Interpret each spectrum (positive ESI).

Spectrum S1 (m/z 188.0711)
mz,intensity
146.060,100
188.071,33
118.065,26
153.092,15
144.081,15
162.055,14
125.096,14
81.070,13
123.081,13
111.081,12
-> Main product ions: 146.060 C9H8NO+, 144.081 C10H10N+, 118.065 C8H8N+. The ion is C11H10NO2+. tR 100 s.

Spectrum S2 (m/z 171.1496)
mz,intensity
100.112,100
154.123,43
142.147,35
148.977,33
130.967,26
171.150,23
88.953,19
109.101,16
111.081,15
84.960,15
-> Peaks explained: 154.123 C9H16NO+, 100.112 C6H14N+. C9H19N2O+; most likely C9H18N2O as [M+H]+. No structure assigned. tR 111 s.

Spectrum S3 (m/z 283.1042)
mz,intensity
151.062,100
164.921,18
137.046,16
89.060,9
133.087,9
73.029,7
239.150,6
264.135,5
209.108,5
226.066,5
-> Peaks explained: 151.062 C6H7N4O+, 137.046 C5H5N4O+. The ion is C11H15N4O5+. tR 30 s.
Structure candidates for C11H14N4O5 [M+H]+, most likely first: 1-Methylinosine, Cn1cnc2c(ncn2C2OC(CO)C(O)C2O)c1=O: 20%; 6-O-methylinosine, COc1ncnc2c1ncn2C1OC(CO)C(O)C1O: 15%; Cn1cnc(=O)c2ncn(C3OC(CO)C(O)C3O)c21: 3%; dehydrocoformycin, O=C1CNC=Nc2c1ncn2C1OC(CO)C(O)C1O: 3%; not listed: 59%

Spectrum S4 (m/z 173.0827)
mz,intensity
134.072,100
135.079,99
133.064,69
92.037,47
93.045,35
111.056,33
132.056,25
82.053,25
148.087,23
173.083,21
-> Ion formula probably C9H9N4+. May be an in-source fragment. tR 477 s.

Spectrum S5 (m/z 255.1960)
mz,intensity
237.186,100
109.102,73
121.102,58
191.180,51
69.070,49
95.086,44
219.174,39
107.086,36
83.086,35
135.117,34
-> Assigned ions: 237.186 C15H25O2+, 109.102 C8H13+. The ion is C15H27O3+. tR 274 s.

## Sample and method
Sample origin: Homo sapiens
Acquired on: Q Exactive
Material: serum
Dataset: U19 T1000 Serum Untargeted Metabolomics
